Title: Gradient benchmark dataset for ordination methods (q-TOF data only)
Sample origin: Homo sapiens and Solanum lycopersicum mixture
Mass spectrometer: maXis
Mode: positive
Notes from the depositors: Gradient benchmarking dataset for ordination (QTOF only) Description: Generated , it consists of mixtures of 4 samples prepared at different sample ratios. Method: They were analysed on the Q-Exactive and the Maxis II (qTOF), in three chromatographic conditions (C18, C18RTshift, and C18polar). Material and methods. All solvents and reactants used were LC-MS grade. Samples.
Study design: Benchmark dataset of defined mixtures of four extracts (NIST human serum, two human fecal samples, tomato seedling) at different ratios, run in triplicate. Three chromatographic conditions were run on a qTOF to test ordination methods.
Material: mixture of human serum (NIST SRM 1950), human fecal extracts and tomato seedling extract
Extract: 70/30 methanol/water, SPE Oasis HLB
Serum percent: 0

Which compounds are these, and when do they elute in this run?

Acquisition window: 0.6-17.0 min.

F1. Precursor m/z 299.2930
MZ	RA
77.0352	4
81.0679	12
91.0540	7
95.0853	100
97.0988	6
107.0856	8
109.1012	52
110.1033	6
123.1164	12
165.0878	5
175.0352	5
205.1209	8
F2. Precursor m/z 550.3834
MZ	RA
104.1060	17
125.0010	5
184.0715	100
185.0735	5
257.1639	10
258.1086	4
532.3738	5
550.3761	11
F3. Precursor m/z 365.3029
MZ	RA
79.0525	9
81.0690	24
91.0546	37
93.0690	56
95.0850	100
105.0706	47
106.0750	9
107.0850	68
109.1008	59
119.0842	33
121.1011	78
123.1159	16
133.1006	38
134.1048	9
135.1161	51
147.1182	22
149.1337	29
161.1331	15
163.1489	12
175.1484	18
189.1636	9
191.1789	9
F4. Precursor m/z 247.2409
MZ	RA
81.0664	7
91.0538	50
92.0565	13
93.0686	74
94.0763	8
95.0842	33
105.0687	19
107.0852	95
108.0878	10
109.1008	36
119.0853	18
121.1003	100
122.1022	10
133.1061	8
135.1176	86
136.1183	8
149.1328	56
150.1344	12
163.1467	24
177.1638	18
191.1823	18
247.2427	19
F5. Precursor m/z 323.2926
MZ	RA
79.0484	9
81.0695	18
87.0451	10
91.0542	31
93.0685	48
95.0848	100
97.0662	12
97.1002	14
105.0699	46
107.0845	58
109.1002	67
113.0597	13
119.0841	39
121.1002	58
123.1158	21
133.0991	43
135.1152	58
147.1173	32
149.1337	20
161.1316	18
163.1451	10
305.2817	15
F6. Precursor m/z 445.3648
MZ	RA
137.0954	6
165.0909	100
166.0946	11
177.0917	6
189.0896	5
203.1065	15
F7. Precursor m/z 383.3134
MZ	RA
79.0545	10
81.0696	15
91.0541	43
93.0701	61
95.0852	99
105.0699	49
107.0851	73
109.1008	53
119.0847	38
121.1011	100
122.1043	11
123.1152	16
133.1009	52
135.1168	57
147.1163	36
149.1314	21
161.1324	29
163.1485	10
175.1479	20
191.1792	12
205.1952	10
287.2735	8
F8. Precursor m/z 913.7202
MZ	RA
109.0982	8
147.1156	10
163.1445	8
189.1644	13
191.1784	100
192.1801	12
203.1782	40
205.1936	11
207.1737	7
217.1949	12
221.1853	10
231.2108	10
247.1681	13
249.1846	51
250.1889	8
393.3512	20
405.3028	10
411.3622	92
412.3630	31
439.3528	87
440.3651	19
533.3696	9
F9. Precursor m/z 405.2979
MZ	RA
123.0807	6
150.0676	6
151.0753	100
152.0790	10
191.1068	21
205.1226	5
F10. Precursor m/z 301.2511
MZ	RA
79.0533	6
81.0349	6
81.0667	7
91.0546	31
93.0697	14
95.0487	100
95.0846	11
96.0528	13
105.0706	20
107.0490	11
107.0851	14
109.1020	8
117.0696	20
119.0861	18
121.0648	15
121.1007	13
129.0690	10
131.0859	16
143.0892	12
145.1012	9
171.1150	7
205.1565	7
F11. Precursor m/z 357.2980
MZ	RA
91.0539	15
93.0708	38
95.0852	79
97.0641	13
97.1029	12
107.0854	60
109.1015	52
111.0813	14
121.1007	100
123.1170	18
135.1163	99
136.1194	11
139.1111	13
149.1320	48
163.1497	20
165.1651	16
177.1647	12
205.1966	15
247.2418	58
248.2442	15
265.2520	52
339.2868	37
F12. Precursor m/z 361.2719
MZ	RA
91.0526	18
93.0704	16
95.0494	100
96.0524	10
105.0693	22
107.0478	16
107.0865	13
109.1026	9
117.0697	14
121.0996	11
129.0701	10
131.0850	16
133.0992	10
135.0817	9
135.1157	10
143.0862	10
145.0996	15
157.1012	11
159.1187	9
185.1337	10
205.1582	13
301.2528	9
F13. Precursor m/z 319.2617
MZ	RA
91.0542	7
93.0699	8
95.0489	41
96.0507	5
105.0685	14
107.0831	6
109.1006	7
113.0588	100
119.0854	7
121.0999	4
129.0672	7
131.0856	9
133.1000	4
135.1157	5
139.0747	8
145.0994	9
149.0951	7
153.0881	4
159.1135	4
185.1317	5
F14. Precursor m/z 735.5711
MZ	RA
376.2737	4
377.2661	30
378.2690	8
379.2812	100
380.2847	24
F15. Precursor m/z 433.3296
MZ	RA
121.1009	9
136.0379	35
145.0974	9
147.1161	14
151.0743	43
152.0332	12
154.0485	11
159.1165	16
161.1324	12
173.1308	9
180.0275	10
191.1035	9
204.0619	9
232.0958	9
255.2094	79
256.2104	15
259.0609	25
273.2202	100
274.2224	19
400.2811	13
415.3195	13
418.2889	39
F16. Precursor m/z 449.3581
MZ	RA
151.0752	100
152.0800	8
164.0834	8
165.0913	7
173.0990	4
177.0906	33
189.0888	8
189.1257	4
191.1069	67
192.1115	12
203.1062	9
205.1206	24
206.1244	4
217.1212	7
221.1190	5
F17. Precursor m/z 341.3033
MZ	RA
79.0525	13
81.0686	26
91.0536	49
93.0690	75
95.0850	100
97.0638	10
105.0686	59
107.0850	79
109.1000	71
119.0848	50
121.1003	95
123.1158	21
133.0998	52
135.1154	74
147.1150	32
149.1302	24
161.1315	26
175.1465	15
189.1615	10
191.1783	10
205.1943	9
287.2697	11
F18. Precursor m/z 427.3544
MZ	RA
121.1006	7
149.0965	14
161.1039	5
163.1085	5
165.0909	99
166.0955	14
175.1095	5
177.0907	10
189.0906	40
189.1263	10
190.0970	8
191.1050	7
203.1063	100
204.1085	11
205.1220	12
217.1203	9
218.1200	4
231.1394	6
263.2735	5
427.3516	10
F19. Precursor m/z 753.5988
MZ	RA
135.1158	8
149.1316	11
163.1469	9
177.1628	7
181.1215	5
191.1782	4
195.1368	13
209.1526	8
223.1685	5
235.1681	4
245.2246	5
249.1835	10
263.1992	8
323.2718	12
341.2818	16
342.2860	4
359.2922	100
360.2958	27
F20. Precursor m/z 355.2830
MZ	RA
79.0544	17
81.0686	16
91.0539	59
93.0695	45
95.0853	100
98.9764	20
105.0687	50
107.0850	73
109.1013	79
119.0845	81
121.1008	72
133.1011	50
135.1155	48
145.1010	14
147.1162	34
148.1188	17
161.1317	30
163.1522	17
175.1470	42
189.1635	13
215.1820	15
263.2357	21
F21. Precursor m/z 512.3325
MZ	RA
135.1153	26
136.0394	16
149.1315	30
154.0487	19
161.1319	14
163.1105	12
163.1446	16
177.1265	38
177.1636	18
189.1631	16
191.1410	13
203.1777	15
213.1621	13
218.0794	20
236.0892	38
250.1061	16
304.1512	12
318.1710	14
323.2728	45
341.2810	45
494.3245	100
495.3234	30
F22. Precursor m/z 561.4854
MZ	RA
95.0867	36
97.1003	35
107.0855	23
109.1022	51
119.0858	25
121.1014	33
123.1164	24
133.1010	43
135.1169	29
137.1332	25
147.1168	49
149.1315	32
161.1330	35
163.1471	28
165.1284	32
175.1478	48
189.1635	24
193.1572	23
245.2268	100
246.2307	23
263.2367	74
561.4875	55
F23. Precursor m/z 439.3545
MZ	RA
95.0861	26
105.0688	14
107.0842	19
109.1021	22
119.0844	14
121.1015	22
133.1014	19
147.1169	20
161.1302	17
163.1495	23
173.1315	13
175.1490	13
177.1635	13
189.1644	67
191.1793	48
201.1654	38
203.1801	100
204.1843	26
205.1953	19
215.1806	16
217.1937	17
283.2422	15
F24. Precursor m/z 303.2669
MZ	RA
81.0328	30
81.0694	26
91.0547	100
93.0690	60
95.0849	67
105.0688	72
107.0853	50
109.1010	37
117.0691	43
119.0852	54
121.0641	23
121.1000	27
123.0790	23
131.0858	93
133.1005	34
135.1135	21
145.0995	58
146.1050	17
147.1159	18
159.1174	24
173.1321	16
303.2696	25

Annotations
F1 (299.2930): C19H39O2+; most likely C19H38O2 as [M+H]+. No structure assigned. Observed at 9.9 min.
Peak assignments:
  95.0853: C7H11+
  107.0856: C8H11+
  109.1012: C8H13+
  123.1164: C9H15+
Structure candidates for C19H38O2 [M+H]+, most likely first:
  10-hydroxynonadecan-2-one, CCCCCCCCCC(O)CCCCCCCC(C)=O (0.10)
  11-hydroxynonadecan-2-one, CCCCCCCCC(O)CCCCCCCCC(C)=O (0.03)
  something else (0.87)
F2 (550.3834): LPC 20:1, C28H56NO7P, [M+H]+; lysophosphatidylcholine by its class-specific fragments. The chain is known only by its carbons and double bonds. Observed at 9.1 min.
Peak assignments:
  104.1060: C5H14NO+
  258.1086: C8H21NO6P+
  532.3738: C28H55NO6P+ loss of H2O
F3 (365.3029): The ion is C23H41O3+. Observed at 10.8 min.
Peak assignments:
  81.0690: C6H9+
  91.0546: C7H7+
  93.0690: C7H9+
  95.0850: C7H11+
  105.0706: C8H9+
  107.0850: C8H11+
  109.1008: C8H13+
  121.1011: C9H13+
  123.1159: C9H15+
  133.1006: C10H13+
  135.1161: C10H15+
  161.1331: C12H17+
  175.1484: C13H19+
  189.1636: C14H21+
  191.1789: C14H23+
F4 (247.2409): The ion is C18H31+. Another ion of the same compound would help confirm this. Observed at 8.9 min.
Peak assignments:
  91.0538: C7H7+
  107.0852: C8H11+
  109.1008: C8H13+
  119.0853: C9H11+
  121.1003: C9H13+
  135.1176: C10H15+
  149.1328: C11H17+ loss of C7H14
  177.1638: C13H21+ loss of C5H10
  247.2427: C18H31+ (precursor)
F5 (323.2926): The ion is C21H39O2+. Observed at 9.3 min.
Peak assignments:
  81.0695: C6H9+
  91.0542: C7H7+
  95.0848: C7H11+
  97.1002: C7H13+
  105.0699: C8H9+
  107.0845: C8H11+
  109.1002: C8H13+
  113.0597: C6H9O2+
  121.1002: C9H13+
  123.1158: C9H15+
  147.1173: C11H15+
  161.1316: C12H17+
F6 (445.3648): The ion is C29H49O3+. Observed at 10.5 min.
Peak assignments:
  137.0954: C9H13O+
  165.0909: C10H13O2+
  177.0917: C11H13O2+
  203.1065: C13H15O2+
F7 (383.3134): C23H43O4+; most likely C23H42O4 as [M+H]+. No structure assigned. Observed at 10.8 min.
Peak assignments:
  79.0545: C6H7+
  81.0696: C6H9+
  91.0541: C7H7+
  93.0701: C7H9+
  95.0852: C7H11+
  105.0699: C8H9+
  107.0851: C8H11+
  109.1008: C8H13+
  119.0847: C9H11+
  121.1011: C9H13+
  133.1009: C10H13+
  135.1168: C10H15+
  147.1163: C11H15+
  149.1314: C11H17+
  161.1324: C12H17+
  163.1485: C12H19+
  175.1479: C13H19+
  191.1792: C14H23+
  205.1952: C15H25+
  287.2735: C21H35+ loss of C2H8O4
F8 (913.7202): The ion is C60H97O6+. Observed at 10.8 min.
Peak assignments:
  147.1156: C11H15+
  189.1644: C14H21+
  191.1784: C14H23+
  203.1782: C15H23+
  207.1737: C14H23O+
  217.1949: C16H25+
  231.2108: C17H27+
  247.1681: C16H23O2+
  249.1846: C16H25O2+
  393.3512: C29H45+
  411.3622: C29H47O+
  440.3651: C30H48O2+•
F9 (405.2979): The ion is C25H41O4+. Class: Prenol lipids. Observed at 10.0 min.
Peak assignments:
  123.0807: C8H11O+
  151.0753: C9H11O2+
  191.1068: C12H15O2+
  205.1226: C13H17O2+
F10 (301.2511): The ion is C21H33O+. Observed at 10.5 min.
Peak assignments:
  79.0533: C6H7+
  91.0546: C7H7+
  93.0697: C7H9+
  95.0487: C6H7O+
  95.0846: C7H11+
  105.0706: C8H9+
  107.0490: C7H7O+
  107.0851: C8H11+
  109.1020: C8H13+
  117.0696: C9H9+
  119.0861: C9H11+
  121.0648: C8H9O+
  121.1007: C9H13+
  129.0690: C10H9+
  131.0859: C10H11+
  145.1012: C11H13+
Structure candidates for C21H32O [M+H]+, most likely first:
  2-[(1E,8Z,11Z)-heptadeca-1,8,11-trienyl]furan, CCCCCC=CCC=CCCCCCC=Cc1ccco1 (0.10)
  something else (0.90)
F11 (357.2980): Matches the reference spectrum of MG 18:1: C21H40O4, ion [M+H]+. Belongs to monoacylglycerol. Observed at 10.9 min.
Peak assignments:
  95.0852: C7H11+
  97.0641: C6H9O+
  107.0854: C8H11+
  109.1015: C8H13+
  111.0813: C7H11O+
  121.1007: C9H13+
  123.1170: C9H15+
  135.1163: C10H15+
  139.1111: C9H15O+
  149.1320: C11H17+
  247.2418: C18H31+
  265.2520: C18H33O+ loss of C3H8O3
F12 (361.2719): The ion is C23H37O3+. Observed at 10.6 min.
Peak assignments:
  93.0704: C7H9+
  95.0494: C6H7O+
  105.0693: C8H9+
  117.0697: C9H9+
  129.0701: C10H9+
  131.0850: C10H11+
  135.1157: C10H15+
  143.0862: C11H11+
  157.1012: C12H13+
  205.1582: C14H21O+
  301.2528: C21H33O+ loss of C2H4O2
F13 (319.2617): The ion is C21H35O2+. Observed at 9.1 min.
Peak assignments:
  91.0542: C7H7+
  93.0699: C7H9+
  95.0489: C6H7O+
  109.1006: C8H13+
  113.0588: C6H9O2+
  119.0854: C9H11+
  131.0856: C10H11+
  135.1157: C10H15+
  139.0747: C8H11O2+
  149.0951: C10H13O+
F14 (735.5711): The ion is C42H80NaO8+. Observed at 10.9 min.
Peak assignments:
  379.2812: C21H40NaO4+
F15 (433.3296): The ion is C27H45O4+. Observed at 9.0 min.
Peak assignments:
  121.1009: C9H13+
  147.1161: C11H15+
  151.0743: C9H11O2+
  159.1165: C12H15+
  161.1324: C12H17+
  255.2094: C19H27+
  273.2202: C19H29O+
  415.3195: C27H43O3+ loss of H2O
Structure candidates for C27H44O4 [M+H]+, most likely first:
  Barbourgenin, CC1C2C(CC3C4CCC5CC(O)CCC5(C)C4CCC32C)OC12CCC(CO)CO2 (0.15)
  CC1COC(C2(O)OC3CC4C5CCC6CC(O)CCC6(C)C5CCC4(C)C3C2C)C1 (0.10)
  CC1COC2(OC3CC4C5CCC6CC(O)CCC6(C)C5CCC4(C)C3C2C)C(O)C1 (0.07)
  CC1COC2(OC3CC4C5CCC6CC(O)CCC6(C)C5CCC4(C)C3C2C)C1CO (0.04)
  something else (0.64)
F16 (449.3581): C28H49O4+; most likely C28H48O4 as [M+H]+. No structure assigned. Class: Prenol lipids. Observed at 10.2 min.
Peak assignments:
  151.0752: C9H11O2+
  165.0913: C10H13O2+
  177.0906: C11H13O2+
  191.1069: C12H15O2+
  203.1062: C13H15O2+
  217.1212: C14H17O2+
F17 (341.3033): C21H41O3+; most likely C21H40O3 as [M+H]+. No structure assigned. Observed at 9.3 min.
Peak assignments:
  91.0536: C7H7+
  93.0690: C7H9+
  95.0850: C7H11+
  97.0638: C6H9O+
  107.0850: C8H11+
  119.0848: C9H11+
  121.1003: C9H13+
  123.1158: C9H15+
  161.1315: C12H17+
F18 (427.3544): The ion is C29H47O2+. Class: Prenol lipids. Observed at 10.5 min.
Peak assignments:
  121.1006: C9H13+
  149.0965: C10H13O+
  165.0909: C10H13O2+
  177.0907: C11H13O2+
  189.0906: C12H13O2+
  189.1263: C13H17O+
  203.1063: C13H15O2+
  205.1220: C13H17O2+
  263.2735: C19H35+
  427.3516: C29H47O2+ (precursor)
Structure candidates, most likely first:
  CC(C)=CCCC(C)=CCCC(C)CCCC1(C)CCc2c(C)c(O)c(C)c(C)c2O1 as [M+H]+ (0.14)
  Cc1c(C)c2c(c(C)c1O)CC(=O)C(C)(CCCC(C)CCCC(C)CCCC(C)C)O2 as [M+H-H2O]+ (0.07)
  something else (0.79)
F19 (753.5988): The ion is C48H81O6+. Class: Steroids and steroid derivatives. Observed at 8.9 min.
Peak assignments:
  135.1158: C10H15+
  149.1316: C11H17+
  163.1469: C12H19+
  177.1628: C13H21+
  181.1215: C11H17O2+
  191.1782: C14H23+
  195.1368: C12H19O2+
  209.1526: C13H21O2+
  223.1685: C14H23O2+
  235.1681: C15H23O2+
  249.1835: C16H25O2+
  263.1992: C17H27O2+
  323.2718: C24H35+
  341.2818: C24H37O+
  359.2922: C24H39O2+
F20 (355.2830): C21H39O4+; most likely C21H38O4 as [M+H]+. No structure assigned. Class: Fatty Acyls. Observed at 9.7 min.
Peak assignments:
  79.0544: C6H7+
  91.0539: C7H7+
  93.0695: C7H9+
  95.0853: C7H11+
  107.0850: C8H11+
  109.1013: C8H13+
  119.0845: C9H11+
  121.1008: C9H13+
  133.1011: C10H13+
  145.1010: C11H13+
  147.1162: C11H15+
  161.1317: C12H17+
  175.1470: C13H19+
  189.1635: C14H21+
  263.2357: C18H31O+ loss of C3H8O3
F21 (512.3325): C31H46NO5+; most likely C31H45NO5 as [M+H]+. No structure assigned. Class: Steroids and steroid derivatives. Observed at 9.0 min.
Peak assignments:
  136.0394: C7H6NO2+
  149.1315: C11H17+
  154.0487: C7H8NO3+
  161.1319: C12H17+
  163.1105: C11H15O+
  177.1265: C12H17O+
  177.1636: C13H21+
  189.1631: C14H21+
  250.1061: C13H16NO4+
  318.1710: C18H24NO4+
  323.2728: C24H35+
  494.3245: C31H44NO4+ loss of H2O
Structure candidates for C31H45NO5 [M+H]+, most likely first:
  CC(CCC(=O)Nc1ccc(O)c(C(=O)O)c1)C1CCC2C3CCC4CC(O)CCC4(C)C3CCC12C (in silico) (0.20)
  CC(CCC(=O)Nc1ccc(O)c(C(=O)O)c1)C1CCC2C3C(O)CC4CCCCC4(C)C3CCC12C (0.05)
  something else (0.75)
F22 (561.4854): The ion is C36H65O4+. Class: Fatty Acyls. Observed at 10.9 min.
Peak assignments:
  97.1003: C7H13+
  107.0855: C8H11+
  119.0858: C9H11+
  121.1014: C9H13+
  123.1164: C9H15+
  133.1010: C10H13+
  135.1169: C10H15+
  137.1332: C10H17+
  147.1168: C11H15+
  149.1315: C11H17+
  161.1330: C12H17+
  163.1471: C12H19+
  175.1478: C13H19+
  189.1635: C14H21+
  245.2268: C18H29+
  263.2367: C18H31O+
  561.4875: C36H65O4+ (precursor)
F23 (439.3545): The ion is C30H47O2+. Class: Prenol lipids. Observed at 10.4 min.
Peak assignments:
  95.0861: C7H11+
  105.0688: C8H9+
  119.0844: C9H11+
  121.1015: C9H13+
  133.1014: C10H13+
  147.1169: C11H15+
  173.1315: C13H17+
  177.1635: C13H21+
  189.1644: C14H21+
  191.1793: C14H23+
  203.1801: C15H23+
  205.1953: C15H25+
  217.1937: C16H25+
  283.2422: C21H31+
F24 (303.2669): The ion is C21H35O+. Observed at 11.0 min.
Peak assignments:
  81.0328: C5H5O+
  81.0694: C6H9+
  91.0547: C7H7+
  93.0690: C7H9+
  95.0849: C7H11+
  105.0688: C8H9+
  107.0853: C8H11+
  109.1010: C8H13+
  117.0691: C9H9+
  119.0852: C9H11+
  121.0641: C8H9O+
  121.1000: C9H13+
  131.0858: C10H11+
  133.1005: C10H13+
  147.1159: C11H15+
  159.1174: C12H15+
  173.1321: C13H17+
  303.2696: C21H35O+ (precursor)
